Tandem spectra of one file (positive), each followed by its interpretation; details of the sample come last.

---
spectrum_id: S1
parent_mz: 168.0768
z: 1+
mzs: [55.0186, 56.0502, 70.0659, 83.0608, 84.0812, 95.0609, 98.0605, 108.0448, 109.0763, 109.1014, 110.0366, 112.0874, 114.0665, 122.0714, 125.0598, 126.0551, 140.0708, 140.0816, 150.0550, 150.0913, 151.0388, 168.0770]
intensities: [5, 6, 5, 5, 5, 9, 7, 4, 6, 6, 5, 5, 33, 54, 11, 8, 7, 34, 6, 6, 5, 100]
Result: Composition C7H10N3O2+; not identified further. (p = 0.98). Eluted at 39 s.
Assigned peaks: m/z 168.0770 C7H10N3O2+ (precursor) | m/z 140.0816 C6H10N3O+ (CO lost) | m/z 126.0551 C6H8NO2+ (CH2N2 lost) | m/z 122.0714 C6H8N3+ (CH2O2 lost) | m/z 114.0665 C4H8N3O+ (C3H2O lost) | m/z 112.0874 C5H10N3+ (C2O2 lost) | m/z 109.0763 C6H9N2+ (CHNO2 lost) | m/z 108.0448 C6H6NO+ (CH4N2O lost) | m/z 98.0605 C5H8NO+ (C2H2N2O lost) | m/z 95.0609 C5H7N2+ (C2H3NO2 lost) | m/z 84.0812 C5H10N+ (C2N2O2 lost) | m/z 83.0608 C4H7N2+ (C3H3NO2 lost) | m/z 70.0659 C4H8N+ (C3H2N2O2 lost) | m/z 56.0502 C3H6N+ (C4H4N2O2 lost) | m/z 55.0186 C3H3O+ (C4H7N3O lost)

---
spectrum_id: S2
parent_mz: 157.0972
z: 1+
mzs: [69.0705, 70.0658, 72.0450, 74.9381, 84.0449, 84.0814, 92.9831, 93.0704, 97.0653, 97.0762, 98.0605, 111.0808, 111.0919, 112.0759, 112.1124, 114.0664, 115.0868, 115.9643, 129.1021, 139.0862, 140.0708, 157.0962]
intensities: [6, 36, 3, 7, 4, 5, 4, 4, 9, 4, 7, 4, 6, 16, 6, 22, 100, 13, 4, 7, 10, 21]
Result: Likely formula C7H12N2O2 ([M+H]+, ion C7H13N2O2+). (p = 0.84). Eluted at 39 s.
Assigned peaks: m/z 157.0962 C7H13N2O2+ (precursor) | m/z 140.0708 C7H10NO2+ (NH3 lost) | m/z 139.0862 C7H11N2O+ (H2O lost) | m/z 115.0868 C5H11N2O+ (C2H2O lost) | m/z 112.0759 C6H10NO+ (CH3NO lost) | m/z 111.0919 C6H11N2+ (CH2O2 lost) | m/z 98.0605 C5H8NO+ (C2H5NO lost) | m/z 97.0762 C5H9N2+ (C2H4O2 lost) | m/z 97.0653 C6H9O+ (CH4N2O lost) | m/z 84.0814 C5H10N+ (C2H3NO2 lost) | m/z 84.0449 C4H6NO+ (C3H7NO lost) | m/z 70.0658 C4H8N+ (C3H5NO2 lost) | m/z 69.0705 C5H9+ (C2H4N2O2 lost)

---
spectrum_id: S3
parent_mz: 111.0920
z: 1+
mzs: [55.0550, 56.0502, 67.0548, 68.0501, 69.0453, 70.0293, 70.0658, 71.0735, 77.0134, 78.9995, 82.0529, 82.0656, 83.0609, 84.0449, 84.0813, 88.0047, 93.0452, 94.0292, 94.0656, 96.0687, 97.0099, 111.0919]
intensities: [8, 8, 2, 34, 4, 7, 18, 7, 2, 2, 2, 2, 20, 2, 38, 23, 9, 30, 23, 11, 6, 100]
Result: Composition C6H11N2+; not identified further. (p = 1.00). Eluted at 40 s.
Assigned peaks: m/z 111.0919 C6H11N2+ (precursor) | m/z 94.0656 C6H8N+ (NH3 lost) | m/z 84.0813 C5H10N+ (HCN lost) | m/z 83.0609 C4H7N2+ (C2H4 lost) | m/z 82.0656 C5H8N+ (CH3N lost) | m/z 70.0658 C4H8N+ (C2H3N lost) | m/z 69.0453 C3H5N2+ (C3H6 lost) | m/z 68.0501 C4H6N+ (C2H5N lost) | m/z 67.0548 C5H7+ (CH4N2 lost) | m/z 56.0502 C3H6N+ (C3H5N lost) | m/z 55.0550 C4H7+ (C2H4N2 lost)

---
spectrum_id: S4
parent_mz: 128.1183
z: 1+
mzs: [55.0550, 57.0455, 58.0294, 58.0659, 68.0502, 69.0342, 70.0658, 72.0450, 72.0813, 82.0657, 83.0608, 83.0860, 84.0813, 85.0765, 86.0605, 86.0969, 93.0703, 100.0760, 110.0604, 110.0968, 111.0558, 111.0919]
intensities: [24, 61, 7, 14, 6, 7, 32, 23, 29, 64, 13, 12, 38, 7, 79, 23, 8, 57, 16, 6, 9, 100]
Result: Composition C6H14N3+; not identified further. (p = 1.00). Eluted at 41 s.
Assigned peaks: m/z 111.0919 C6H11N2+ (NH3 lost) | m/z 86.0969 C5H12N+ (CH2N2 lost) | m/z 85.0765 C4H9N2+ (C2H5N lost) | m/z 84.0813 C5H10N+ (CH4N2 lost) | m/z 83.0608 C4H7N2+ (C2H7N lost) | m/z 82.0657 C5H8N+ (CH6N2 lost) | m/z 72.0813 C4H10N+ (C2H4N2 lost) | m/z 70.0658 C4H8N+ (C2H6N2 lost) | m/z 68.0502 C4H6N+ (C2H8N2 lost) | m/z 58.0659 C3H8N+ (C3H6N2 lost) | m/z 57.0455 C2H5N2+ (C4H9N lost) | m/z 55.0550 C4H7+ (C2H7N3 lost)

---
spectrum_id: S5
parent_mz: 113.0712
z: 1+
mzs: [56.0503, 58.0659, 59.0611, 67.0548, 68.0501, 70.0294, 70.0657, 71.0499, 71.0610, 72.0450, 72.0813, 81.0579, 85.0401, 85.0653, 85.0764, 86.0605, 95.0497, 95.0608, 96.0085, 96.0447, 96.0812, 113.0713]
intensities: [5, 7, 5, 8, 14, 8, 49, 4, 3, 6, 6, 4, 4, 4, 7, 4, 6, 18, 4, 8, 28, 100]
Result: Composition C5H9N2O+; not identified further. (p = 0.99). Eluted at 41 s.
Assigned peaks: m/z 113.0713 C5H9N2O+ (precursor) | m/z 96.0447 C5H6NO+ (NH3 lost) | m/z 95.0608 C5H7N2+ (H2O lost) | m/z 86.0605 C4H8NO+ (HCN lost) | m/z 85.0764 C4H9N2+ (CO lost) | m/z 85.0401 C3H5N2O+ (C2H4 lost) | m/z 72.0450 C3H6NO+ (C2H3N lost) | m/z 71.0610 C3H7N2+ (C2H2O lost) | m/z 71.0499 C4H7O+ (CH2N2 lost) | m/z 70.0657 C4H8N+ (HNCO lost) | m/z 70.0294 C3H4NO+ (C2H5N lost) | m/z 68.0501 C4H6N+ (CH3NO lost) | m/z 59.0611 C2H7N2+ (C3H2O lost) | m/z 58.0659 C3H8N+ (C2HNO lost) | m/z 56.0503 C3H6N+ (C2H3NO lost)

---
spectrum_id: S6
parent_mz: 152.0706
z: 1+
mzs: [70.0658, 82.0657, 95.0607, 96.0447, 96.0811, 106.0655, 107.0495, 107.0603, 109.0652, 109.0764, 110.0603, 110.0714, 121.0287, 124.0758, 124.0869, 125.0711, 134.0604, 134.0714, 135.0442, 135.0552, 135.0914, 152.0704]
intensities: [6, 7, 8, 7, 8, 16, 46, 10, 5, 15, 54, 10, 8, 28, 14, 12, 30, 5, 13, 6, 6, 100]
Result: Composition C8H10NO2+; not identified further. (p = 1.00). Eluted at 43 s.
Assigned peaks: m/z 152.0704 C8H10NO2+ (precursor) | m/z 135.0442 C8H7O2+ (NH3 lost) | m/z 134.0604 C8H8NO+ (H2O lost) | m/z 124.0758 C7H10NO+ (CO lost) | m/z 121.0287 C7H5O2+ (CH5N lost) | m/z 110.0603 C6H8NO+ (C2H2O lost) | m/z 109.0652 C7H9O+ (HNCO lost) | m/z 107.0495 C7H7O+ (CH3NO lost) | m/z 106.0655 C7H8N+ (CH2O2 lost) | m/z 96.0811 C6H10N+ (C2O2 lost) | m/z 96.0447 C5H6NO+ (C3H4O lost) | m/z 82.0657 C5H8N+ (C3H2O2 lost) | m/z 70.0658 C4H8N+ (C4H2O2 lost)

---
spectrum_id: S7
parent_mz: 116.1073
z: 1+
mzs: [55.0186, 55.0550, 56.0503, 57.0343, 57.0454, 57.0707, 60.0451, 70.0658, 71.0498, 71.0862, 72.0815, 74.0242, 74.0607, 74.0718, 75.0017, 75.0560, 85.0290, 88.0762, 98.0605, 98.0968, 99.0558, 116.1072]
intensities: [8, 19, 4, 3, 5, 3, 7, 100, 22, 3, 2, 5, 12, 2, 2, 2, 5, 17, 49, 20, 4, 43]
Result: Composition C6H14NO+; not identified further. (p = 1.00). Eluted at 48 s.
Assigned peaks: m/z 116.1072 C6H14NO+ (precursor) | m/z 98.0968 C6H12N+ (H2O lost) | m/z 88.0762 C4H10NO+ (C2H4 lost) | m/z 74.0607 C3H8NO+ (C3H6 lost) | m/z 71.0498 C4H7O+ (C2H7N lost) | m/z 70.0658 C4H8N+ (C2H6O lost) | m/z 60.0451 C2H6NO+ (C4H8 lost) | m/z 55.0550 C4H7+ (C2H7NO lost) | m/z 55.0186 C3H3O+ (C3H11N lost)

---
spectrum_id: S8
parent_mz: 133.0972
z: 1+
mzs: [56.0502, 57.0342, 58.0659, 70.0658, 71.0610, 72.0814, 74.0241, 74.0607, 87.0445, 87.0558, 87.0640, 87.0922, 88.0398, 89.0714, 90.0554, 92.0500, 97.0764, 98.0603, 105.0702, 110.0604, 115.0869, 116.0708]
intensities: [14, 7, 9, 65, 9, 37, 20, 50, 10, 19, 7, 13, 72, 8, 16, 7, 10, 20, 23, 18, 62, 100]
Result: Likely formula C5H12N2O2 ([M+H]+, ion C5H13N2O2+). (p = 0.82). Eluted at 49 s.
Assigned peaks: m/z 116.0708 C5H10NO2+ (NH3 lost) | m/z 115.0869 C5H11N2O+ (H2O lost) | m/z 98.0603 C5H8NO+ (H2O + NH3 lost) | m/z 97.0764 C5H9N2+ (2 H2O lost) | m/z 90.0554 C3H8NO2+ (C2H5N lost) | m/z 89.0714 C3H9N2O+ (C2H4O lost) | m/z 88.0398 C3H6NO2+ (C2H7N lost) | m/z 87.0922 C4H11N2+ (CH2O2 lost) | m/z 87.0558 C3H7N2O+ (C2H6O lost) | m/z 87.0445 C4H7O2+ (CH6N2 lost) | m/z 74.0607 C3H8NO+ (C2H5NO lost) | m/z 74.0241 C2H4NO2+ (C3H9N lost) | m/z 72.0814 C4H10N+ (CH3NO2 lost) | m/z 71.0610 C3H7N2+ (C2H6O2 lost) | m/z 70.0658 C4H8N+ (CH5NO2 lost) | m/z 58.0659 C3H8N+ (C2H5NO2 lost) | m/z 57.0342 C3H5O+ (C2H8N2O lost) | m/z 56.0502 C3H6N+ (C2H7NO2 lost)

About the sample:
MS platform: Q Exactive Plus
Study design: Swab extracts in 50% ethanol were compared with standards, blanks and pooled QC runs.
Sample metadata: material: carnitine standard; run type: standard; method: positive mode, Q Exactive Plus
Dataset: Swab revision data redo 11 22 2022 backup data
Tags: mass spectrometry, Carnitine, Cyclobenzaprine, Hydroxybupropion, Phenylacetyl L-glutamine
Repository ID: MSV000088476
